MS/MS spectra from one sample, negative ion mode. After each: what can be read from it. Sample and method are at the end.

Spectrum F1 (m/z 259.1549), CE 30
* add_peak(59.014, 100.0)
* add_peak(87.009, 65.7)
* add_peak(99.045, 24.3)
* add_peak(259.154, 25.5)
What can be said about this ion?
Composition C13H23O5-; not identified further. It comes off at 0.8 min.
Peaks: m/z 59.014 C2H3O2-; m/z 87.009 C3H3O3-; m/z 99.045 C5H7O2-; m/z 259.154 precursor

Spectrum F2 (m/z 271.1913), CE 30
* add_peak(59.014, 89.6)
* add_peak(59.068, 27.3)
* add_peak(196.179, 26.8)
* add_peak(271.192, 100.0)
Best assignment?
Composition C15H27O4-; not identified further. It comes off at 0.8 min.
Peaks: m/z 59.014 C2H3O2-; m/z 271.192 precursor

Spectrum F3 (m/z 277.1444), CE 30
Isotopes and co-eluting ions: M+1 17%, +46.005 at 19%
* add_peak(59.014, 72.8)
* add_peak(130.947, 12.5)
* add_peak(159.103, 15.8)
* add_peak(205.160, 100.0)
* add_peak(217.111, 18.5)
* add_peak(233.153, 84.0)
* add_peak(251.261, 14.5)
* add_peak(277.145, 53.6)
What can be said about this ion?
Ion C16H21O4-, likely [M-H]- of C16H22O4; structure open. It comes off at 0.8 min.
Peaks: m/z 59.014 C2H3O2-; m/z 159.103 C8H15O3-; m/z 205.160 C14H21O-; m/z 277.145 precursor
Possible structures for C16H22O4 [M-H]- (probability): CC1(C)CCCC2(C)C3C(=CCC12)C(=O)OC3OC=O 11%; Octyl hydrogen phthalate, CCCCCCCCOC(=O)c1ccccc1C(=O)O 3%; CC1=C(C(=O)C(=O)O)C(C)(C=O)CC2CC(C)(C)CC12 3%; none of these 83%

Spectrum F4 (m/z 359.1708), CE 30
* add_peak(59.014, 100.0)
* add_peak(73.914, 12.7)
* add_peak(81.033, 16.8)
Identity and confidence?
Composition C17H27O8-; not identified further. It comes off at 0.8 min.
Peaks: m/z 59.014 C2H3O2-

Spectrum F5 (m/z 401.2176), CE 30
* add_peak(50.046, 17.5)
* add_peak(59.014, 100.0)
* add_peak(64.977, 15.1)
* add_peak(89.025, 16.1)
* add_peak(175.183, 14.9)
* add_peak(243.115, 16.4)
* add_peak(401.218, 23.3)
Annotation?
Composition C20H33O8-; not identified further. It comes off at 0.8 min.
Peaks: m/z 59.014 C2H3O2-; m/z 89.025 C3H5O3-; m/z 401.218 precursor

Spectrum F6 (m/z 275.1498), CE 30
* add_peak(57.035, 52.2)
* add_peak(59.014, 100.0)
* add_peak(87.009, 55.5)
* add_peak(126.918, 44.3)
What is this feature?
Composition C13H23O6-; not identified further. It comes off at 0.6 min.
Peaks: m/z 57.035 C3H5O-; m/z 59.014 C2H3O2-; m/z 87.009 C3H3O3-

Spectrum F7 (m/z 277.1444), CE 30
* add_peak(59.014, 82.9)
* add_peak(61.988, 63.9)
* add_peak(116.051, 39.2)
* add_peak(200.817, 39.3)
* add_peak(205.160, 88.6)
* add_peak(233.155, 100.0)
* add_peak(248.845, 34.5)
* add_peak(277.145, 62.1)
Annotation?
Composition C16H21O4-; not identified further. It comes off at 0.7 min.
Peaks: m/z 59.014 C2H3O2-; m/z 205.160 C14H21O-; m/z 233.155 C15H21O2-; m/z 277.145 precursor

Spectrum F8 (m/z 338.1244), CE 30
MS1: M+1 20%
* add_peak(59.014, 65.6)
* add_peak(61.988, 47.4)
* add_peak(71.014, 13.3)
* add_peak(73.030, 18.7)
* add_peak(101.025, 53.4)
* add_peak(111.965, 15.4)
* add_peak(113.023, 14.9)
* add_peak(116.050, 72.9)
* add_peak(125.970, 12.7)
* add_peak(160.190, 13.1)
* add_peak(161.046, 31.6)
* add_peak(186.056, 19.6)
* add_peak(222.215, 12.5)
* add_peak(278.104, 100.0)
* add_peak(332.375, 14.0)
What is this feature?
Composition C16H20NO7-; not identified further. It comes off at 0.6 min.
Peaks: m/z 59.014 C2H3O2-; m/z 71.014 C3H3O2-; m/z 73.030 C3H5O2-; m/z 101.025 C4H5O3-; m/z 116.050 C8H6N-; m/z 161.046 C6H9O5-; m/z 186.056 C11H8NO2-; m/z 278.104 C14H16NO5-

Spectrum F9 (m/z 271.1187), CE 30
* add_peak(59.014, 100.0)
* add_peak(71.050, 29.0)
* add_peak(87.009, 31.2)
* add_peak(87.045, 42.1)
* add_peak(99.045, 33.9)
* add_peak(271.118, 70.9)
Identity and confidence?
Composition C13H19O6-; not identified further. It comes off at 0.8 min.
Peaks: m/z 59.014 C2H3O2-; m/z 71.050 C4H7O-; m/z 87.009 C3H3O3-; m/z 87.045 C4H7O2-; m/z 99.045 C5H7O2-; m/z 271.118 precursor

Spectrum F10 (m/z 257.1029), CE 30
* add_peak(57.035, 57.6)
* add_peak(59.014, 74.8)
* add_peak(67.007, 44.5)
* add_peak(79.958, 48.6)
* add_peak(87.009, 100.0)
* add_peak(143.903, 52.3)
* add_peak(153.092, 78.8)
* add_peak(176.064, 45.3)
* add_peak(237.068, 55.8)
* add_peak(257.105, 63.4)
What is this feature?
Composition C12H17O6-; not identified further. It comes off at 0.9 min.
Peaks: m/z 57.035 C3H5O-; m/z 59.014 C2H3O2-; m/z 87.009 C3H3O3-; m/z 153.092 C9H13O2-; m/z 257.105 precursor

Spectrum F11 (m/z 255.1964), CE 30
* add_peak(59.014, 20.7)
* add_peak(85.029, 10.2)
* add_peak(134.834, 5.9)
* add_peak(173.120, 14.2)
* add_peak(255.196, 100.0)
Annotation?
Composition C15H27O3-; not identified further. It comes off at 0.8 min.
Peaks: m/z 59.014 C2H3O2-; m/z 85.029 C4H5O2-; m/z 255.196 precursor

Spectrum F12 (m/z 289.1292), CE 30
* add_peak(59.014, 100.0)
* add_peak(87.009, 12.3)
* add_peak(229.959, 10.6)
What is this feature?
Composition C13H21O7-; not identified further. It comes off at 0.8 min.
Peaks: m/z 59.014 C2H3O2-; m/z 87.009 C3H3O3-

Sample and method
Organism: Caenorhabditis elegans
Instrument: Thermo Orbitrap ID-X Tribrid
Material: whole worms (day 1 adults)
Time: day 1 adult
Method: negative mode lipidomics, C18
Genotype: osm-8(dr170) mutant
Medium: NGM plates with OP50, 51 mM NaCl
Run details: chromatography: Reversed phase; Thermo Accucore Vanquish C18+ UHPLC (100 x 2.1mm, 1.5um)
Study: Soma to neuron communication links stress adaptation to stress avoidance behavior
